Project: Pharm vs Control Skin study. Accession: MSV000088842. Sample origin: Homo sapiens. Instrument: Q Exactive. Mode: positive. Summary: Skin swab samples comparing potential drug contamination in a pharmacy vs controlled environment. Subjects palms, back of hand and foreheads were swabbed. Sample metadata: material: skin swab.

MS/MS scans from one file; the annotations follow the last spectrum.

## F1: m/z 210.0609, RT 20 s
70.0657 (8%), 84.0445 (10%), 86.0969 (23%), 87.0444 (8%) [C4H7O2+], 121.0285 (8%), 129.0183 (100%) [C5H5O4+ (CH7NO3 lost)], 130.0340 (8%), 130.0499 (8%), 132.1027 (11%), 139.0030 (20%), 144.0315 (11%), 147.0285 (36%) [C5H7O5+ (CH5NO2 lost)], 148.0763 (10%), 157.0132 (50%) [C6H5O5+ (2 H2O + NH3 lost)], 164.0567 (36%), 166.0863 (38%), 175.0244 (10%) [C6H7O6+ (H2O + NH3 lost)], 192.1029 (6%)
## F2: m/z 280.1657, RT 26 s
70.0655 (100%) [C4H8N+], 79.0041 (5%), 115.0867 (88%) [C5H11N2O+], 120.0809 (25%) [C8H10N+], 123.0452 (5%), 263.1394 (21%) [C14H19N2O3+ (NH3 lost)]
## F3: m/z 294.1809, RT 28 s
61.0358 (5%), 84.0809 (100%) [C5H10N+], 84.9634 (5%), 91.8903 (8%), 120.0807 (34%) [C8H10N+], 129.1024 (31%) [C6H13N2O+], 130.0505 (14%) [C5H8NO3+], 137.9060 (6%), 147.0766 (16%) [C5H11N2O3+], 147.1144 (6%), 277.1557 (9%) [C15H21N2O3+ (NH3 lost)], 294.1819 (14%) [precursor]
## F4: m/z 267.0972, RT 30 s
57.0340 (15%) [C3H5O+], 62.9548 (5%), 69.0702 (7%) [C5H9+], 84.0815 (6%) [C5H10N+], 91.8904 (6%), 109.0645 (7%) [C7H9O+], 111.8947 (6%), 120.0448 (6%) [C7H6NO+], 120.0810 (31%) [C8H10N+], 121.0399 (18%) [C6H5N2O+], 139.0503 (48%) [C6H7N2O2+], 149.0967 (6%) [C10H13O+], 189.1264 (8%), 207.0745 (14%), 216.9524 (6%), 249.0872 (48%) [C12H13N2O4+ (H2O lost)], 267.0974 (100%) [precursor]
## F5: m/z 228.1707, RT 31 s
69.0706 (2%), 70.0655 (24%) [C4H8N+], 76.0108 (2%), 86.0966 (49%) [C5H12N+], 87.1095 (2%), 91.8900 (2%), 115.0867 (100%) [C5H11N2O+], 117.0748 (2%), 119.9178 (2%), 154.0974 (4%) [C7H12N3O+ (C4H10O lost)], 155.1181 (2%), 182.0926 (5%), 183.1494 (9%) [C10H19N2O+ (CH3NO lost)], 197.9886 (2%), 210.1244 (3%), 228.1709 (7%) [precursor]
## F6: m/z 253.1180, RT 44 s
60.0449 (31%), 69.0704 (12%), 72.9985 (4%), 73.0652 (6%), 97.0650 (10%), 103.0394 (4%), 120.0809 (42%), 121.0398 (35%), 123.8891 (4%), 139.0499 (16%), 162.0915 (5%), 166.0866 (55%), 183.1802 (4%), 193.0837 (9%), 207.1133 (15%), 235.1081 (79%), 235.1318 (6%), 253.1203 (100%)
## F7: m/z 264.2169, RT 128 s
71.0497 (11%) [C4H7O+], 73.0653 (24%) [C4H9O+], 91.0544 (7%) [C7H7+], 91.8906 (10%), 91.8960 (6%), 93.0699 (12%) [C7H9+], 97.0651 (7%) [C6H9O+], 99.0806 (7%) [C6H11O+], 118.8372 (8%), 123.8614 (8%), 165.1281 (9%) [C11H17O+ (C2H13NO3 lost)], 183.1383 (100%) [C11H19O2+ (C2H11NO2 lost)], 190.1330 (6%), 193.8927 (7%), 201.1481 (68%) [C11H21O3+ (C2H9NO lost)], 216.1986 (7%), 219.1601 (13%) [C11H23O4+ (C2H7N lost)]
## F8: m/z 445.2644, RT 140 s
57.0343 (8%) [C3H5O+], 87.0446 (10%) [C4H7O2+], 89.0598 (100%) [C4H9O2+], 91.1262 (4%), 91.8925 (5%), 96.1207 (4%), 99.0446 (6%) [C5H7O2+], 101.0602 (17%) [C5H9O2+], 133.0861 (57%) [C6H13O3+], 145.0865 (15%) [C7H13O3+], 177.1126 (7%) [C8H17O4+], 283.1663 (22%), 334.9449 (4%), 348.8418 (5%)
## F9: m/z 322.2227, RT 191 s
57.0704 (20%) [C4H9+], 58.0657 (5%) [C3H8N+], 69.0340 (8%) [C4H5O+], 74.0604 (12%) [C3H8NO+], 82.0654 (4%), 83.0494 (5%) [C5H7O+], 91.8914 (4%), 103.0393 (3%), 109.1018 (3%), 111.0443 (6%) [C6H7O2+], 124.0761 (9%) [C7H10NO+], 127.1120 (7%) [C8H15O+], 129.0547 (4%) [C6H9O3+], 142.0867 (7%) [C7H12NO2+], 158.1537 (4%), 160.0968 (15%) [C7H14NO3+], 178.1075 (100%) [C7H16NO4+], 196.1180 (62%) [C7H18NO5+], 286.2018 (6%) [C15H28NO4+ (2 H2O lost)], 304.1770 (4%), 304.2122 (95%) [C15H30NO5+ (H2O lost)], 322.2232 (77%) [precursor]
## F10: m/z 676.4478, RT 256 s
87.0443 (5%) [C4H7O2+], 89.0598 (38%) [C4H9O2+], 101.0597 (5%) [C5H9O2+], 133.0861 (31%) [C6H13O3+], 145.0864 (5%) [C7H13O3+], 171.1381 (100%) [C10H19O2+], 177.1124 (5%) [C8H17O4+], 313.3301 (7%), 319.8697 (3%), 432.2303 (2%)
## F11: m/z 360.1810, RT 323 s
105.0336 (46%) [C7H5O+], 149.0420 (6%), 163.0756 (100%) [C10H11O2+], 167.8181 (6%), 215.9418 (6%), 272.7934 (6%), 311.9436 (6%), 315.2162 (11%)
## F12: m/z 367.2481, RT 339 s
67.0546 (8%) [C5H7+], 71.0859 (10%), 79.0545 (9%) [C6H7+], 81.0701 (10%) [C6H9+], 93.0700 (8%) [C7H9+], 95.0492 (19%) [C6H7O+], 95.0857 (8%) [C7H11+], 109.1011 (11%) [C8H13+], 119.0855 (8%) [C9H11+], 121.0649 (7%), 131.0856 (8%) [C10H11+], 145.1012 (8%) [C11H13+], 149.0964 (8%) [C10H13O+], 151.1119 (52%) [C10H15O+], 159.1170 (9%) [C12H15+], 163.1116 (13%) [C11H15O+], 165.1272 (10%) [C11H17O+], 177.1274 (39%) [C12H17O+], 191.1437 (9%) [C13H19O+], 247.2055 (14%), 257.1907 (9%) [C18H25O+], 275.2009 (100%) [C18H27O2+ (C3H8O3 lost)]
## F13: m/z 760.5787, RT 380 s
53.9845 (5%), 57.0704 (26%) [C4H9+], 64.9551 (6%), 69.9726 (6%), 71.0860 (25%) [C5H11+], 73.0653 (9%) [C4H9O+], 85.1013 (15%) [C6H13+], 87.0442 (10%) [C4H7O2+], 89.0598 (100%) [C4H9O2+], 92.9262 (8%), 96.9795 (7%), 97.1016 (7%) [C7H13+], 133.0861 (44%) [C6H13O3+], 171.1369 (8%), 177.1126 (13%) [C8H17O4+], 313.3331 (26%), 566.8655 (10%)
## F14: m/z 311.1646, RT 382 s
55.0549 (7%) [C4H7+], 57.0704 (19%) [C4H9+], 69.0705 (16%) [C5H9+], 71.0866 (6%) [C5H11+], 95.0860 (9%) [C7H11+], 97.0653 (7%) [C6H9O+], 107.0860 (9%) [C8H11+], 109.1014 (8%) [C8H13+], 135.0440 (53%) [C8H7O2+], 161.0961 (100%) [C11H13O+], 177.0550 (11%) [C10H9O3+], 195.9036 (7%), 209.9816 (7%), 311.1646 (74%) [precursor]

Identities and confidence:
F1 (210.0609): The ion is C6H12NO7+. Class: Carboxylic acids and derivatives.
F2 (280.1657): Ion C14H22N3O3+, likely [M+H]+ of C14H21N3O3; structure open.
Possible structures for C14H21N3O3 [M+H]+ (probability): 2-[[(2R)-2,5-diaminopentanoyl]amino]-3-phenylpropanoic acid, NCCCC(N)C(=O)NC(Cc1ccccc1)C(=O)O (in silico) (0.16); none of these (0.84)
F3 (294.1809): Ion C15H24N3O3+, likely [M+H]+ of C15H23N3O3; structure open. Class: Carboxylic acids and derivatives.
Possible structures for C15H23N3O3 [M+H]+ (probability): Lysylphenylalanine, NCCCCC(N)C(=O)NC(Cc1ccccc1)C(=O)O (0.47); phenylalanyllysine, NCCCCC(NC(=O)C(N)Cc1ccccc1)C(=O)O (0.11); none of these (0.42)
F4 (267.0972): The ion is C12H15N2O5+.
F5 (228.1707): Ion C11H22N3O2+, likely [M+H]+ of C11H21N3O2; structure open. Class: Carboxylic acids and derivatives.
Possible structures for C11H21N3O2 [M+H]+ (probability): 1-[(2S)-2-amino-3-methylpentanoyl]pyrrolidine-2-carboxamide, CCC(C)C(N)C(=O)N1CCCC1C(N)=O (0.06); 1-[(2S)-2-amino-4-methylpentanoyl]pyrrolidine-2-carboxamide, CC(C)CC(N)C(=O)N1CCCC1C(N)=O (0.05); none of these (0.89)
F6 (253.1180): Unassigned.
F7 (264.2169): The ion is C13H30NO4+.
F8 (445.2644): Ion C19H41O11+, likely [M+H]+ of C19H40O11; structure open. Class: Glycerolipids.
F9 (322.2227): Ion C15H32NO6+, likely [M+H]+ of C15H31NO6; structure open. Class: Fatty Acyls.
Possible structures for C15H31NO6 [M+H]+ (probability): CCCCCCCC(=O)N(C)CC(O)C(O)C(O)C(O)CO (0.44); none of these (0.56)
F10 (676.4478): Ion C31H66NO14+, likely [M+NH4]+ of C31H62O14; structure open. Class: Glycerolipids.
Possible structures for C31H62O14 [M+NH4]+ (probability): CCCCCCCC(=O)OCCOCCOCCOCCOCCOCCOCC(O)COCCOCCOCCOCCO (in silico) (0.11); CCCCCCCC(=O)OCCOCCOCCOCCOCCOCCOCCOCCOCCOCCOCC(O)CO (in silico) (0.04); CCCCCCCC(=O)OCCOCCOCCOCCOCCOCCOCCOCC(O)COCCOCCOCCO (in silico) (0.03); none of these (0.82)
F11 (360.1810): The ion is C20H26NO5+.
F12 (367.2481): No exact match. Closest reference: FA 18:2;O3 ([M+H-H2O]+ 311.2217), shifted by +56.0262 (+C3H4O). Ion formula C21H35O5+. The scaffold is a hypothesis.
F13 (760.5787): Ion C38H82NO13+, likely [M+NH4]+ of C38H78O13; structure open. Class: Organooxygen compounds.
Possible structures for C38H78O13 [M+NH4]+ (probability): CCCCCCCCCCCCCCOCCOCCOCCOCCOCCOCCOCCOCCOCCOCCOCCOCCO (0.52); none of these (0.48)
F14 (311.1646): The ion is C20H23O3+. Class: Linear 1,3-diarylpropanoids.
